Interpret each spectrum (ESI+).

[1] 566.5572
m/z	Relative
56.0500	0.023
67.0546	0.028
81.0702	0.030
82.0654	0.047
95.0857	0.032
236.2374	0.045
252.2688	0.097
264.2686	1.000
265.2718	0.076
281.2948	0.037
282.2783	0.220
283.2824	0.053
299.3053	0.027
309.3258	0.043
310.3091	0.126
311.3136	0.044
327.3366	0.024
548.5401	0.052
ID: Not annotated. RT 7.0 min.

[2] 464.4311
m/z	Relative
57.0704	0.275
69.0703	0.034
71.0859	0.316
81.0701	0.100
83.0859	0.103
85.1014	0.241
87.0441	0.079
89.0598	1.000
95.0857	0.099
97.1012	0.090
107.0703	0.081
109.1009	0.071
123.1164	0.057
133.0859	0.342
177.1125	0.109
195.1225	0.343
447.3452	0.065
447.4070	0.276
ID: C26H58NO5+; most likely C26H54O5 as [M+NH4]+. No structure assigned. RT 6.3 min.
Annotated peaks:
- 447.4070 = C26H55O5+ (loss of NH3)
- 195.1225 = C8H19O5+
- 123.1164 = C9H15+
- 109.1009 = C8H13+
- 107.0703 = C4H11O3+
- 97.1012 = C7H13+
- 95.0857 = C7H11+
- 87.0441 = C4H7O2+
- 85.1014 = C6H13+
- 83.0859 = C6H11+
- 81.0701 = C6H9+
- 71.0859 = C5H11+
- 57.0704 = C4H9+
Possible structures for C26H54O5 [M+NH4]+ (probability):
- 2-[2-[2-(2-octadecoxyethoxy)ethoxy]ethoxy]ethanol, CCCCCCCCCCCCCCCCCCOCCOCCOCCOCCO (46%)
- not listed (54%)

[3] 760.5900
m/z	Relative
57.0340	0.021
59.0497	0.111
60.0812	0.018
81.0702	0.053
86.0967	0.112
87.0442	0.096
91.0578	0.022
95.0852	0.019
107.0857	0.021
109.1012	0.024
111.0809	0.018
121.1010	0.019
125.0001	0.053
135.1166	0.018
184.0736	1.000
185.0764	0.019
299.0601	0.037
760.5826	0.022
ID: Ion formula C42H83NO8P+; adduct and structure open. RT 7.5 min.
Annotated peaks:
- 760.5826 = precursor
- 184.0736 = C5H15NO4P+
- 125.0001 = C2H6O4P+
- 87.0442 = C4H7O2+
- 86.0967 = C5H12N+
- 81.0702 = C6H9+
- 59.0497 = C3H7O+

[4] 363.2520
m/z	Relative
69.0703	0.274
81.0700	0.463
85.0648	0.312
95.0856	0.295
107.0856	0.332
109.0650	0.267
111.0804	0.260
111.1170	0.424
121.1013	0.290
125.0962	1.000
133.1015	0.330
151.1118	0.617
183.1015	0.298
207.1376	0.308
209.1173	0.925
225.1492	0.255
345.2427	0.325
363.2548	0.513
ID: Ion formula C22H35O4+; adduct and structure open. RT 6.3 min.
Annotated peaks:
- 363.2548 = precursor
- 345.2427 = C22H33O3+ (loss of H2O)
- 225.1492 = C13H21O3+
- 209.1173 = C12H17O3+
- 207.1376 = C13H19O2+
- 183.1015 = C10H15O3+
- 151.1118 = C10H15O+
- 111.1170 = C8H15+
- 111.0804 = C7H11O+
- 109.0650 = C7H9O+
- 107.0856 = C8H11+
- 95.0856 = C7H11+
- 85.0648 = C5H9O+
- 81.0700 = C6H9+
- 69.0703 = C5H9+

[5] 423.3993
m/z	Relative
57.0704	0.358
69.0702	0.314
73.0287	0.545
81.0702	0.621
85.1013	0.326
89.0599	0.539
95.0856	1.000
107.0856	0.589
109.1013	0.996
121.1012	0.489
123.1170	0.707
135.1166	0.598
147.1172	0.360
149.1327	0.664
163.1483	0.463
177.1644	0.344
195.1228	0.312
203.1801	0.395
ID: Ion formula C31H51+; adduct and structure open. RT 7.4 min.
Annotated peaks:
- 203.1801 = C15H23+
- 177.1644 = C13H21+
- 163.1483 = C12H19+
- 149.1327 = C11H17+
- 147.1172 = C11H15+
- 135.1166 = C10H15+
- 123.1170 = C9H15+
- 109.1013 = C8H13+
- 107.0856 = C8H11+
- 95.0856 = C7H11+
- 85.1013 = C6H13+
- 81.0702 = C6H9+
- 69.0702 = C5H9+
- 57.0704 = C4H9+

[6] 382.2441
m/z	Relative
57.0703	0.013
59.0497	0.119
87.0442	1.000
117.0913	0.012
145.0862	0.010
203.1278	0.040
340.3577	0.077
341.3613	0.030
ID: C17H36NO8+; most likely C17H32O8 as [M+NH4]+. No structure assigned. RT 6.7 min.
Annotated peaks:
- 87.0442 = C4H7O2+
- 59.0497 = C3H7O+

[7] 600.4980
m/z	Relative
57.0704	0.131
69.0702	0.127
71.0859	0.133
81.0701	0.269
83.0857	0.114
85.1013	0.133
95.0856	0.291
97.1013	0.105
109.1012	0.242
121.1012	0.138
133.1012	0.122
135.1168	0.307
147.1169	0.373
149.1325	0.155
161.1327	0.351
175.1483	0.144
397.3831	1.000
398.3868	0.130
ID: C38H66NO4+ fits the precursor and fragments; [M+H]+ of C38H65NO4. Structure not assigned. RT 6.3 min.
Annotated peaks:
- 397.3831 = C29H49+
- 175.1483 = C13H19+
- 161.1327 = C12H17+
- 149.1325 = C11H17+
- 147.1169 = C11H15+
- 135.1168 = C10H15+
- 109.1012 = C8H13+
- 97.1013 = C7H13+
- 95.0856 = C7H11+
- 85.1013 = C6H13+
- 83.0857 = C6H11+
- 81.0701 = C6H9+
- 71.0859 = C5H11+
- 69.0702 = C5H9+
- 57.0704 = C4H9+

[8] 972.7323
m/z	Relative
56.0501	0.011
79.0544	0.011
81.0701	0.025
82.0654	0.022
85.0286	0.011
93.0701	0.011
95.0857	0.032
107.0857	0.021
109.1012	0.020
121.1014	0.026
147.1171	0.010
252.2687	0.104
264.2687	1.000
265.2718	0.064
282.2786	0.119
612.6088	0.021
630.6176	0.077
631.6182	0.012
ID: C54H102NO13+; most likely C54H101NO13 as [M+H]+. No structure assigned. Class: Sphingolipids. RT 7.2 min.
Annotated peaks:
- 630.6176 = C42H80NO2+
- 282.2786 = C18H36NO+
- 264.2687 = C18H34N+
- 252.2687 = C17H34N+

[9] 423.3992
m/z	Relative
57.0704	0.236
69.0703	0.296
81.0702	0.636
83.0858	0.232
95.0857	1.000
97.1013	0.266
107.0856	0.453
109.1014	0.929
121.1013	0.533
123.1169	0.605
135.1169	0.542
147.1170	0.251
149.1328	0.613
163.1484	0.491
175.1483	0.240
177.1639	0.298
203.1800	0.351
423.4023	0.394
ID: Ion formula C31H51+; adduct and structure open. RT 6.6 min.
Annotated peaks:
- 423.4023 = precursor
- 203.1800 = C15H23+
- 177.1639 = C13H21+
- 175.1483 = C13H19+
- 163.1484 = C12H19+
- 149.1328 = C11H17+
- 147.1170 = C11H15+
- 135.1169 = C10H15+
- 123.1169 = C9H15+
- 109.1014 = C8H13+
- 107.0856 = C8H11+
- 97.1013 = C7H13+
- 95.0857 = C7H11+
- 83.0858 = C6H11+
- 81.0702 = C6H9+
- 69.0703 = C5H9+
- 57.0704 = C4H9+

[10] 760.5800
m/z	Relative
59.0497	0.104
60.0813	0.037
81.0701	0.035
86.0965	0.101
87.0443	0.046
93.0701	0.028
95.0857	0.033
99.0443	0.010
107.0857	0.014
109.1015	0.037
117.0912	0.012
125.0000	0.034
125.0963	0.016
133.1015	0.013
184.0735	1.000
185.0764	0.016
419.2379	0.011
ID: Ion formula C42H83NO8P+; adduct and structure open. Class: Glycerophospholipids. RT 7.2 min.
Annotated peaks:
- 184.0735 = C5H15NO4P+
- 87.0443 = C4H7O2+
- 86.0965 = C5H12N+
- 59.0497 = C3H7O+

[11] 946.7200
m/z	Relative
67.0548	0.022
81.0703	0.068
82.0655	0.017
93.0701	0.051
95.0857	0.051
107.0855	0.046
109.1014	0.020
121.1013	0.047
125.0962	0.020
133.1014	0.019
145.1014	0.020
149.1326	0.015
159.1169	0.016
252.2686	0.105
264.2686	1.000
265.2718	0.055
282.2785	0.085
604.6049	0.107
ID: C52H100NO13+; most likely C52H99NO13 as [M+H]+. No structure assigned. Class: Sphingolipids. RT 7.6 min.
Annotated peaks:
- 604.6049 = C40H78NO2+
- 282.2785 = C18H36NO+
- 264.2686 = C18H34N+
- 252.2686 = C17H34N+
- 107.0855 = C8H11+
- 95.0857 = C7H11+
- 93.0701 = C7H9+
- 81.0703 = C6H9+

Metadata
Sample origin: Homo sapiens
Mass spectrometer: Q Exactive
Run details: clinical group: healthy; extract: ethanol-water (9:1); method: C18 positive ESI, Q Exactive; material: arm skin
Study: Amerindians UrbanizationGradient
